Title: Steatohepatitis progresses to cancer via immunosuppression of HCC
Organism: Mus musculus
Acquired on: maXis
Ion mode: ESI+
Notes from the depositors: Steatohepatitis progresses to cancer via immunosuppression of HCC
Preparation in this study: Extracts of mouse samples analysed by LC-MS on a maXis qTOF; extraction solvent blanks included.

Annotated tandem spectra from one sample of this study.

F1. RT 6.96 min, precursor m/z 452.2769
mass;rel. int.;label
104.1065;7;C5H14NO+
184.0726;10;C5H15NO4P+
263.1381;6;
311.2580;100;C19H35O3+ loss of C2H8NO4P
312.2617;8;
391.2153;8;
434.2614;10;
435.2703;9;
441.1996;10;
452.2779;95;C21H43NO7P+ (precursor)
Identity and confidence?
Ion formula C21H43NO7P+; adduct and structure open. (p = 0.94)

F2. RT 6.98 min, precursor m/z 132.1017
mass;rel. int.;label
86.0967;70;C5H12N+ loss of CH2O2
87.0982;9;
109.0271;11;
115.9611;8;
118.0366;13;
132.1024;100;C6H14NO2+ (precursor)
Best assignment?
Ion C6H14NO2+, likely [M+H]+ of C6H13NO2; structure open. Likely class: Carboxylic acids and derivatives. (p = 0.98).
Structure candidates for C6H13NO2 [M+H]+, most likely first: Leucine, CC(C)CC(N)C(=O)O, p=33%; Isoleucine, CCC(C)C(N)C(=O)O, p=4%; other, p=63%

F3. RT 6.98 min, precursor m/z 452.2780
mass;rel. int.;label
124.9975;10;
216.0630;11;C5H15NO6P+
221.1647;9;
280.1505;11;
289.1988;12;
311.2591;100;C19H35O3+ loss of C2H8NO4P
312.2613;14;
434.2570;17;
449.7404;10;
452.2785;66;C21H43NO7P+ (precursor)
Best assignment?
Fragments are those of a lysophosphatidylethanolamine. Mass fits LPE 16:1, C21H42NO7P, as [M+H]+. The chain is known only by its carbons and double bonds.

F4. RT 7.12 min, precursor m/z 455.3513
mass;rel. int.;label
95.0855;15;C7H11+
135.1169;16;C10H15+
147.1180;15;
161.1331;17;C12H17+
193.1559;13;
261.1853;34;C17H25O2+ loss of C13H22O
419.3312;15;C30H43O+ loss of 2 H2O
437.3406;66;C30H45O2+ loss of H2O
438.3423;20;
455.3530;100;C30H47O3+ (precursor)
Which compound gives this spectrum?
Ion formula C30H47O3+; adduct and structure open. (p = 1.00)

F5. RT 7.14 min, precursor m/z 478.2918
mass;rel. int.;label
86.0942;6;
104.1077;31;C5H14NO+
125.0004;12;C2H6O4P+
184.0728;100;C5H15NO4P+
299.2615;6;
306.2775;10;C20H36NO+ loss of C3H9O6P
337.2732;9;C21H37O3+ loss of C2H8NO4P
What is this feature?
Ion formula C23H45NO7P+; adduct and structure open. (p = 1.00)

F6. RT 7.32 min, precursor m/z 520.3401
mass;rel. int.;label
86.0975;2;
104.1070;15;C5H14NO+
125.0002;4;C2H6O4P+
184.0728;43;C5H15NO4P+
185.0761;2;
502.3304;3;C26H49NO6P+ loss of H2O
520.3401;100;C26H51NO7P+ (precursor)
Which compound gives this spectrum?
lysophosphatidylcholine; LPC 18:2; C26H50NO7P; [M+H]+.

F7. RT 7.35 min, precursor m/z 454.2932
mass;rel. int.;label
282.2763;4;
313.2732;100;C19H37O3+ loss of C2H8NO4P
314.2766;15;
439.3554;4;
454.2902;7;C21H45NO7P+ (precursor)
Identity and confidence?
Level 3: LPE 16:0 | C21H44NO7P | [M+H]+.

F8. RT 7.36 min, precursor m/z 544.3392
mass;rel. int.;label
104.1058;24;C5H14NO+
105.1146;17;
137.0603;7;C8H9O2+
184.0728;62;C5H15NO4P+
185.0776;10;
245.0902;8;
323.0335;8;
483.2450;10;
521.8149;8;
544.3378;100;C28H51NO7P+ (precursor)
Best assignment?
Fragments are those of a lysophosphatidylcholine. Mass fits LPC 20:4, C28H50NO7P, as [M+H]+.

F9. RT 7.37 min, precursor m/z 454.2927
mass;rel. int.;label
282.2781;6;C18H36NO+ loss of C3H9O6P
313.2734;100;C19H37O3+ loss of C2H8NO4P
314.2777;16;
454.2931;16;C21H45NO7P+ (precursor)
Best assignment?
Lipid: LPE 16:0 (C21H44NO7P, [M+H]+). The spectrum gives chain length, not branching or attachment site.

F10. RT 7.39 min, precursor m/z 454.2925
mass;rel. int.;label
95.0849;6;C7H11+
257.2458;4;C16H33O2+ loss of C5H12NO5P
282.2804;32;
283.2802;5;
313.2736;100;C19H37O3+ loss of C2H8NO4P
314.2775;17;
454.2926;16;C21H45NO7P+ (precursor)
Identity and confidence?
Lipid: LPE 16:0 (C21H44NO7P, [M+H]+).

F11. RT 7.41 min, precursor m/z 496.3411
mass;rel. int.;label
125.0002;6;C2H6O4P+
184.0732;100;C5H15NO4P+
496.3405;54;C24H51NO7P+ (precursor)
What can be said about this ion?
Ion formula C24H51NO7P+; adduct and structure open. Likely class: Glycerophospholipids. (p = 0.99)

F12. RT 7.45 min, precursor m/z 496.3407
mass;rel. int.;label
184.0728;100;C5H15NO4P+
185.0767;6;
496.3396;69;C24H51NO7P+ (precursor)
What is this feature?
Ion formula C24H51NO7P+; adduct and structure open. Likely class: Glycerophospholipids. (p = 0.99)

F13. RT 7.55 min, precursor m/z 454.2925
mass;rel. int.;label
216.0612;5;
282.2784;8;C18H36NO+ loss of C3H9O6P
313.2726;91;C19H37O3+ loss of C2H8NO4P
314.2752;12;
393.2388;6;C19H38O6P+ loss of C2H7NO
436.2816;28;C21H43NO6P+ loss of H2O
437.2848;5;
454.2928;100;C21H45NO7P+ (precursor)
Annotation?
Fragments are those of a lysophosphatidylethanolamine. Mass fits LPE 16:0, C21H44NO7P, as [M+H]+.

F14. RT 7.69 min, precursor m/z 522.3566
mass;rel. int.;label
125.0002;5;C2H6O4P+
184.0729;100;C5H15NO4P+
185.0769;4;
522.3560;65;C26H53NO7P+ (precursor)
What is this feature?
Ion formula C26H53NO7P+; adduct and structure open. (p = 1.00)

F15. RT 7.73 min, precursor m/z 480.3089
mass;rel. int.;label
308.2948;15;C20H38NO+ loss of C3H9O6P
339.2884;65;C21H39O3+ loss of C2H8NO4P
340.2899;11;
341.2964;3;
419.2578;4;
462.2960;18;C23H45NO6P+ loss of H2O
463.3039;5;
477.2592;3;
478.2625;3;
480.3084;100;C23H47NO7P+ (precursor)
Best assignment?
[M+H]+ of LPE 18:1, C23H46NO7P (rule-based lipid annotation).

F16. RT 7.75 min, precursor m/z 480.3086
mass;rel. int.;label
216.0623;5;C5H15NO6P+
308.2937;12;C20H38NO+ loss of C3H9O6P
339.2895;68;C21H39O3+ loss of C2H8NO4P
340.2939;17;
419.2539;5;C21H40O6P+ loss of C2H7NO
462.2974;25;C23H45NO6P+ loss of H2O
463.3020;4;
480.3080;100;C23H47NO7P+ (precursor)
Annotation?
Fragments are those of a lysophosphatidylethanolamine. Mass fits LPE 18:1, C23H46NO7P, as [M+H]+. Double-bond position and branching are not determined.

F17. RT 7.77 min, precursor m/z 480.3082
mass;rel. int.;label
216.0631;4;C5H15NO6P+
308.2932;7;C20H38NO+ loss of C3H9O6P
339.2894;82;C21H39O3+ loss of C2H8NO4P
340.2908;17;
341.2972;3;
419.2594;7;
462.2976;20;C23H45NO6P+ loss of H2O
463.2989;4;
480.3094;100;C23H47NO7P+ (precursor)
Identity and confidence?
LPE 18:1, C23H46NO7P, [M+H]+; lysophosphatidylethanolamine by its class-specific fragments.

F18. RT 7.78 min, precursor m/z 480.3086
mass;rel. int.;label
104.1078;8;
121.1025;5;
265.2499;5;
308.2937;11;C20H38NO+ loss of C3H9O6P
339.2213;3;
339.2889;78;C21H39O3+ loss of C2H8NO4P
340.2912;12;
462.2955;27;C23H45NO6P+ loss of H2O
480.3082;100;C23H47NO7P+ (precursor)
Annotation?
Lipid: LPE 18:1 (C23H46NO7P, [M+H]+). Double-bond position and branching are not determined.

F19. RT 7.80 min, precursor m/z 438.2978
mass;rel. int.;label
155.0111;1;
198.0530;2;C5H13NO5P+
266.2836;29;C18H36N+ loss of C3H9O6P
267.2871;5;
284.2952;9;C18H38NO+ loss of C3H7O5P
364.2632;2;
395.2559;2;
420.2881;5;C21H43NO5P+ loss of H2O
438.2978;100;C21H45NO6P+ (precursor)
Annotation?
C21H44NO6P, [M+H]+: LPE O-16:1 or an isomer (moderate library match).

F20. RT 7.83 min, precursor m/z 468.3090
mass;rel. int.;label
155.0104;11;C3H8O5P+
158.0473;9;
216.0677;14;
296.2936;20;C19H38NO+ loss of C3H9O6P
313.2756;21;
327.2886;100;C20H39O3+ loss of C2H8NO4P
442.2348;9;
450.2982;37;C22H45NO6P+ loss of H2O
466.2310;9;
468.3121;84;C22H47NO7P+ (precursor)
Best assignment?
lysophosphatidylethanolamine; LPE 17:0; C22H46NO7P; [M+H]+. The spectrum gives chain length, not branching or attachment site.

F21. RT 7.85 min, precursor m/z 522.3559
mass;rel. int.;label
104.1073;12;C5H14NO+
124.9997;4;C2H6O4P+
184.0727;45;C5H15NO4P+
185.0766;2;
504.3475;5;
522.3561;100;C26H53NO7P+ (precursor)
What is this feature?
Lipid: LPC 18:1 (C26H52NO7P, [M+H]+).

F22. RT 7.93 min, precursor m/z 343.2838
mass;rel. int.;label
81.0694;22;C6H9+
83.0850;16;C6H11+
95.0853;16;C7H11+
159.1157;15;C12H15+ loss of C8H24O4
201.1487;16;C11H21O3+ loss of C9H18O
261.2179;18;
279.2313;100;C18H31O2+ loss of C2H8O2
280.2339;31;
325.2763;19;
343.2845;14;C20H39O4+ (precursor)
What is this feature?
Ion formula C20H39O4+; adduct and structure open. Likely class: Fatty Acyls. (p = 0.94)

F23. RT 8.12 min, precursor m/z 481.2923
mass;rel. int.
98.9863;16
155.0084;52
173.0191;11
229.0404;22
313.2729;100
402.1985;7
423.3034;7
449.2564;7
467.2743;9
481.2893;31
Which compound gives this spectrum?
Not annotated.

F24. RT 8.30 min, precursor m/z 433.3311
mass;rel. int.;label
179.0367;20;
196.0643;15;
255.2064;54;
273.2210;100;C19H29O+ loss of C8H16O3
274.2283;22;C19H30O+•
357.2810;11;
358.2386;24;
375.1997;10;
415.3196;21;C27H43O3+ loss of H2O
433.3304;94;C27H45O4+ (precursor)
Identity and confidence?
Ion formula C27H45O4+; adduct and structure open. (p = 0.92).
Structure candidates for C27H44O4 [M+H]+, most likely first: CC1COC(C2(O)OC3CC4C5CCC6CC(O)CCC6(C)C5CCC4(C)C3C2C)C1, p=14%; CC1COC2(OC3CC4C5CCC6CC(O)CCC6(C)C5CCC4(C)C3C2C)C(O)C1, p=10%; Barbourgenin, CC1C2C(CC3C4CCC5CC(O)CCC5(C)C4CCC32C)OC12CCC(CO)CO2, p=8%; CC1COC2(OC3CC4C5CCC6CC(O)CCC6(C)C5CCC4(C)C3C2C)C1CO, p=7%; CC1C2C(CC3C4CCC5CC(O)CCC5(C)C4CCC32C)OC12CCC(C)(CO)O2, p=3%; other, p=58%

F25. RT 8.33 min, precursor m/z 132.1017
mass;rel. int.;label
86.0967;100;C5H12N+ loss of CH2O2
109.0172;9;
112.0196;9;
116.9684;7;
132.1027;63;C6H14NO2+ (precursor)
Best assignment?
Ion C6H14NO2+, likely [M+H]+ of C6H13NO2; structure open. (p = 0.98).
Structure candidates for C6H13NO2 [M+H]+, most likely first: Isoleucine, CCC(C)C(N)C(=O)O, p=30%; Leucine, CC(C)CC(N)C(=O)O, p=5%; other, p=65%

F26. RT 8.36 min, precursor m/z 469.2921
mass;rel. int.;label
97.1013;7;C7H13+
98.9850;20;H4O4P+
155.0102;98;C3H8O5P+
173.0186;38;
221.2268;7;C16H29+
229.0463;80;C6H14O7P+
230.0501;7;
297.2768;11;C19H37O2+ loss of C3H9O6P
395.2530;14;C19H40O6P+ loss of C3H6O2
469.2920;100;C22H46O8P+ (precursor)
What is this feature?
Lipid LPG O-16:1 (C22H45O8P, [M+H]+); chains and positions are not fixed. (p = 0.93)

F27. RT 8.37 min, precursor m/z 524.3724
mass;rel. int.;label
104.1079;18;
124.9998;24;C2H6O4P+
184.0740;100;C5H15NO4P+
185.0737;15;
313.2845;16;
339.2845;13;
341.3074;18;C24H39N+•
521.2870;19;
522.3124;17;
524.3719;56;C26H55NO7P+ (precursor)
What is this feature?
Level 3: LPC 18:0 | C26H54NO7P | [M+H]+.

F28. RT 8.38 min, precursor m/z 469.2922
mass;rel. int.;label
97.1024;6;
98.9845;20;H4O4P+
155.0095;100;C3H8O5P+
173.0205;47;C3H10O6P+
229.0469;78;C6H14O7P+
297.2797;8;C19H37O2+ loss of C3H9O6P
395.2533;21;C19H40O6P+ loss of C3H6O2
469.2927;98;C22H46O8P+ (precursor)
Which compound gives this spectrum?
Lipid LPG O-16:1 (C22H45O8P, [M+H]+); chains and positions are not fixed. (p = 0.94)

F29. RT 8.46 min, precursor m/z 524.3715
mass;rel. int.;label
104.1069;21;C5H14NO+
106.0492;3;C3H8NO3+
124.9991;5;C2H6O4P+
184.0730;69;C5H15NO4P+
185.0749;3;
341.3044;19;C21H41O3+ loss of C5H14NO4P
342.3075;4;
508.3040;4;
524.3708;100;C26H55NO7P+ (precursor)
Annotation?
Level 3: LPC 18:0 | C26H54NO7P | [M+H]+. Branching and the place of the chain on the backbone are not determined.

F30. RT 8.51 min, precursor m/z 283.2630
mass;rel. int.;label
81.0700;36;C6H9+
109.1008;46;C8H13+ loss of C10H22O2
139.1120;33;C9H15O+ loss of C9H20O
153.1269;25;C10H17O+ loss of C8H18O
163.1483;26;
184.0708;25;
195.1743;24;C13H23O+ loss of C5H12O
247.2424;77;C18H31+ loss of 2 H2O
265.2516;100;C18H33O+ loss of H2O
283.2620;38;C18H35O2+ (precursor)
Annotation?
Ion C18H35O2+, likely [M+H]+ of C18H34O2; structure open. (p = 1.00)

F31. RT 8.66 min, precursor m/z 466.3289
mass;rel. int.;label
155.0116;4;
294.3155;45;C20H40N+ loss of C3H9O6P
295.3199;10;
312.3265;13;C20H42NO+ loss of C3H7O5P
313.3225;3;
392.2927;4;C20H43NO4P+ loss of C3H6O2
448.3112;4;
466.3296;100;C23H49NO6P+ (precursor)
What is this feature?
Ion C23H49NO6P+, likely [M+H]+ of C23H48NO6P; structure open. (p = 0.96).
Structure candidates for C23H48NO6P [M+H]+, most likely first: CCCCCCCCC=CCCCCCCCCNCCOP(=O)(O)OCC(O)CO (in silico), p=9%; other, p=91%

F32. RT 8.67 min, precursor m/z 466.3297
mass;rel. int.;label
155.0105;3;C3H8O5P+
198.0508;1;
294.3149;28;C20H40N+ loss of C3H9O6P
295.3174;6;
312.3265;8;C20H42NO+ loss of C3H7O5P
313.3340;2;
392.2946;2;
423.2870;3;C21H44O6P+ loss of C2H5N
448.3177;4;C23H47NO5P+ loss of H2O
466.3294;100;C23H49NO6P+ (precursor)
What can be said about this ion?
Ion C23H49NO6P+, likely [M+H]+ of C23H48NO6P; structure open. (p = 0.97).
Structure candidates for C23H48NO6P [M+H]+, most likely first: CCCCCCCCC=CCCCCCCCCNCCOP(=O)(O)OCC(O)CO (in silico), p=9%; other, p=91%

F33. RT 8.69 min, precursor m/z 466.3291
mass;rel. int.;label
142.0249;1;
155.0099;4;C3H8O5P+
294.3157;27;C20H40N+ loss of C3H9O6P
295.3191;5;
312.3275;9;
313.3283;2;
392.2963;2;
423.2863;2;C21H44O6P+ loss of C2H5N
448.3182;5;C23H47NO5P+ loss of H2O
466.3297;100;C23H49NO6P+ (precursor)
Annotation?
Ion C23H49NO6P+, likely [M+H]+ of C23H48NO6P; structure open. (p = 0.97).
Structure candidates for C23H48NO6P [M+H]+, most likely first: CCCCCCCCC=CCCCCCCCCNCCOP(=O)(O)OCC(O)CO (in silico), p=9%; other, p=91%

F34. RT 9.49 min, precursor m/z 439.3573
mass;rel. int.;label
121.1012;6;C9H13+
133.1015;7;C10H13+
189.1655;8;
191.1786;35;C14H23+
203.1790;45;C15H23+
205.1935;9;C15H25+
206.1932;6;
249.1856;18;C16H25O2+ loss of C14H22
393.3607;8;
439.3563;100;C30H47O2+ (precursor)
What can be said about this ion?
Ion formula C30H47O2+; adduct and structure open. (p = 0.99).
Structure candidates for C30H48O3 [M+H-H2O]+, most likely first: Maprounic acid b805169k075, CC1CCC2(C)CCC3(C)C(=CCC4C5(C)CCC(O)C(C)(C)C5CCC43C)C2C1C(=O)O, p=6%; Dulcioic acid, CC1C(C(=O)O)CCC2(C)CCC3(C)C(=CCC4C5(C)CCC(O)C(C)(C)C5CCC43C)C12, p=4%; Ursolic acid (Malol), CC1CC(C(=O)O)C2CCC3(C)C(=CCC4C5(C)CCC(O)C(C)(C)C5CCC43C)C2C1C, p=4%; other, p=86%

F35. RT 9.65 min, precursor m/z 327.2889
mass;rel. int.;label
83.0854;56;C6H11+
97.1013;50;C7H13+
109.0992;30;
121.1025;36;
245.2253;52;C18H29+ loss of C2H10O3
263.2363;85;C18H31O+ loss of C2H8O2
264.2423;28;
281.2477;100;C18H33O2+ loss of C2H6O
282.2540;31;
327.2890;36;C20H39O3+ (precursor)
Best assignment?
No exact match. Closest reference: FA 18:2 ethyl ester ([M+H]+ 309.2788), shifted by +18.0106 (+H2O). Ion formula C20H39O3+. Treat the relationship as a lead only.

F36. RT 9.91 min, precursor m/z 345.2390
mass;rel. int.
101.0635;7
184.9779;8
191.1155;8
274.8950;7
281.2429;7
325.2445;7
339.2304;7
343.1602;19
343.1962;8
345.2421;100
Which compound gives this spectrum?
Not annotated.

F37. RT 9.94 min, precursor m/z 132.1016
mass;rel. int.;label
74.9380;10;
86.0969;100;C5H12N+ loss of CH2O2
93.0036;7;
108.9503;8;
109.0189;6;
110.0163;6;
113.0173;7;
120.0068;9;
126.9577;7;
132.1009;80;C6H14NO2+ (precursor)
Which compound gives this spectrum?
Ion C6H14NO2+, likely [M+H]+ of C6H13NO2; structure open. (p = 0.95).
Structure candidates for C6H13NO2 [M+H]+, most likely first: Isoleucine, CCC(C)C(N)C(=O)O, p=5%; Leucine, CC(C)CC(N)C(=O)O, p=5%; other, p=90%

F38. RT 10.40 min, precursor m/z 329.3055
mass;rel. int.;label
83.0857;41;C6H11+
135.1165;34;C10H15+ loss of C10H26O3
139.1102;14;
153.1252;18;
247.2408;57;C18H31+ loss of C2H10O3
265.2522;80;C18H33O+ loss of C2H8O2
266.2590;14;
281.9027;23;
311.2928;100;C20H39O2+ loss of H2O
312.2983;43;
What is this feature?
Ion formula C20H41O3+; adduct and structure open. (p = 0.96)
